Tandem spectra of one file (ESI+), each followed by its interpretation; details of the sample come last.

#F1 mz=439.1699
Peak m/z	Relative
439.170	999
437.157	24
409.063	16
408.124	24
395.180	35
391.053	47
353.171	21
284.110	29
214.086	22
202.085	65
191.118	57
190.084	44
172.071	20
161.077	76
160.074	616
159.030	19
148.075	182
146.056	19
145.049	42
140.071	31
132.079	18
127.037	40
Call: Main product ions: 202.085 C12H12NO2+, 191.118 C11H15N2O+, 160.074 C10H10NO+, 148.075 C9H10NO+. Ion C20H27N2O9+, likely [M+H]+ of C20H26N2O9; structure open. (p = 0.96). RT = 1.4 min.
Ranked candidates for C20H26N2O9 [M+H]+: CNCCc1c[nH]c2ccc(OC3OC(COC(=O)CC(=O)O)C(O)C(O)C3O)cc12 (in silico), p=0.18; something else, p=0.82

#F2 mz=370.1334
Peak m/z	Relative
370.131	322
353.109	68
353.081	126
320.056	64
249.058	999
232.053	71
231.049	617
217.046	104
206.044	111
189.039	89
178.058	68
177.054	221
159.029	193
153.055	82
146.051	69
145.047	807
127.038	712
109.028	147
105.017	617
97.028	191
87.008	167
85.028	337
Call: Fragment formulas: 249.058 C9H13O8+, 177.054 C10H9O3+, 145.047 C6H9O4+, 127.038 C6H7O3+, 105.017 C3H5O4+, 85.028 C4H5O2+. Ion C13H24NO11+, likely [M+NH4]+ of C13H20O11; structure open. (p = 0.96). RT = 1.4 min

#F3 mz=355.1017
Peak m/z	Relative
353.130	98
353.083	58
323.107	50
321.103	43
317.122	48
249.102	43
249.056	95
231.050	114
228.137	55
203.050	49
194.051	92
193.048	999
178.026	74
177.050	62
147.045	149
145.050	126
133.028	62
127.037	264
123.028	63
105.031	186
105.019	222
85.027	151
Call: Peaks explained: 193.048 C10H9O4+, 127.037 C6H7O3+. Ion C16H19O9+, likely [M+H]+ of C16H18O9; structure open. (p = 0.90). RT = 1.7 min

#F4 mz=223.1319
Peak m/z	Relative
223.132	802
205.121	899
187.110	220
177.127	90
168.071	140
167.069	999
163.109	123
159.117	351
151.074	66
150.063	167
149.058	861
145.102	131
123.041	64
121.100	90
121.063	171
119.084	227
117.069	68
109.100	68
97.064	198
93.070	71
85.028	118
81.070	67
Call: Fragments: 205.121 C13H17O2+, 167.069 C9H11O3+. Composition C13H19O3+; not identified further. (p = 1.00). RT = 1.9 min

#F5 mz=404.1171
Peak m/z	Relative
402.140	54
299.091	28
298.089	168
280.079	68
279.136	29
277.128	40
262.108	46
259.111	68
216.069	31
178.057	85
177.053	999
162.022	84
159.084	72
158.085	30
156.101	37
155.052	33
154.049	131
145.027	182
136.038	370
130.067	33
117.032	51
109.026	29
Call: Composition C16H22NO11+; not identified further. Another ion of the same compound would help confirm this. (p = 0.95). RT = 1.8 min

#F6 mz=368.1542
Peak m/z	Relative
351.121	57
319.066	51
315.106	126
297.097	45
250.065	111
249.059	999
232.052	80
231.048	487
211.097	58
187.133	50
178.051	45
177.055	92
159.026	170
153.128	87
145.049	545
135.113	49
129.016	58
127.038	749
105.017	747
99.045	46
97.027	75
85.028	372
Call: Fragment formulas: 249.059 C9H13O8+, 127.038 C6H7O3+. Ion C14H26NO10+, likely [M+NH4]+ of C14H22O10; structure open. (p = 0.97). RT = 1.4 min

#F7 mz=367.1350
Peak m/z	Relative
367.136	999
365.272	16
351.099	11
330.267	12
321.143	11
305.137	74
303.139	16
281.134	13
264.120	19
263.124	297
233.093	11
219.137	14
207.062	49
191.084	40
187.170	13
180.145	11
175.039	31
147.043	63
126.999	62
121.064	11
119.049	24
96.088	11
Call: Fragment formulas: 191.084 C15H11+, 175.039 C10H7O3+, 147.043 C9H7O2+, 126.999 C3H4NaO4+. Ion C16H24NaO8+, likely [M+Na]+ of C16H24O8; structure open. (p = 0.90). RT = 1.9 min

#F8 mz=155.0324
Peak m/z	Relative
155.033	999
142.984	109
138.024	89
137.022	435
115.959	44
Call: Ion C7H7O4+, likely [M+H]+ of C7H6O4; structure open. (p = 0.99). RT = 1.1 min.
Ranked candidates for C7H6O4 [M+H]+: 2,6-Dihydroxybenzoic acid, O=C(O)c1c(O)cccc1O, p=0.22; 2,5-dihydroxybenzoic acid, O=C(O)c1cc(O)ccc1O, p=0.08; 2,3-Dihydroxybenzoic acid, O=C(O)c1cccc(O)c1O, p=0.07; 2,4-Dihydroxybenzoic acid, O=C(O)c1ccc(O)cc1O, p=0.06; something else, p=0.57

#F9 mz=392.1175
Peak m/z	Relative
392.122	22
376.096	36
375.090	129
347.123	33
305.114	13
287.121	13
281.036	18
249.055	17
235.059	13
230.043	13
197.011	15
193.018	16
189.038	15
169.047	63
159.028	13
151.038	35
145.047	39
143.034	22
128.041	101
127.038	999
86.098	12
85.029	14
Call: Fragments: 375.090 C15H19O11+, 169.047 C8H9O4+, 127.038 C6H7O3+. Ion C15H22NO11+, likely [M+NH4]+ of C15H18O11; structure open. (p = 0.97). RT = 1.2 min.
Ranked candidates for C15H18O11 [M+NH4]+: O=C(O)CC(=O)OCC1OC(Oc2cc(O)cc(O)c2)C(O)C(O)C1O (in silico), p=0.18; something else, p=0.82

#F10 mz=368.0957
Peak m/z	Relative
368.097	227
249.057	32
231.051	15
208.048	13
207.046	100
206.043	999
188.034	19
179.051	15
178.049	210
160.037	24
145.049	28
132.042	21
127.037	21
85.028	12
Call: Peaks explained: 206.043 C10H8NO4+, 178.049 C9H8NO3+. Ion C16H18NO9+, likely [M+H]+ of C16H17NO9; structure open. (p = 0.98). RT = 1.3 min.
Ranked candidates for C16H17NO9 [M+H]+: Xanthurenate-8-O-glucoside, O=C(O)c1cc(O)c2cccc(OC3OC(CO)C(O)C(O)C3O)c2n1, p=0.19; O=C(O)c1cc(OC2OC(CO)C(O)C(O)C2O)c2cccc(O)c2n1, p=0.03; something else, p=0.78

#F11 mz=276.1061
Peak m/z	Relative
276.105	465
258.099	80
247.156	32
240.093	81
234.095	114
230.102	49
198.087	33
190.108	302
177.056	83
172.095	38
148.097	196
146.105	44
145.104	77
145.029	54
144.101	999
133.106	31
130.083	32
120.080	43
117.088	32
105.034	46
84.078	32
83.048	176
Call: Fragment formulas: 234.095 C9H16NO6+, 190.108 C8H16NO4+, 144.101 C7H14NO2+, 83.048 C5H7O+. Ion C11H18NO7+, likely [M+H]+ of C11H17NO7; structure open. Likely class: Carboxylic acids and derivatives. (p = 0.91). RT = 1.4 min

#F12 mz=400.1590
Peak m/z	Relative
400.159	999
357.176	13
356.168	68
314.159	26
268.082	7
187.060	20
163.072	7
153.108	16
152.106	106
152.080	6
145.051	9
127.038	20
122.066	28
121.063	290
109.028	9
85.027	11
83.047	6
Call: Main product ions: 152.106 C9H14NO+, 121.063 C8H9O+. Ion C18H26NO9+, likely [M+H]+ of C18H25NO9; structure open. Likely class: Organooxygen compounds. (p = 0.99). RT = 1.3 min.
Ranked candidates for C18H25NO9 [M+H]+: CNCCc1ccc(OC2OC(COC(=O)CC(=O)O)C(O)C(O)C2O)cc1 (in silico), p=0.22; something else, p=0.78

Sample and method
Species: Citrus sinensis
MS platform: maXis 4G
Preparation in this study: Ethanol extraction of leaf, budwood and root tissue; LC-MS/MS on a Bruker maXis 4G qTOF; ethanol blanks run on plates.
Disease rating: 3
Material: Roots
Genotype: rootstock Swingle
Extract: ethanol
Strain: Valencia scion
Setting: orchard grove
Title: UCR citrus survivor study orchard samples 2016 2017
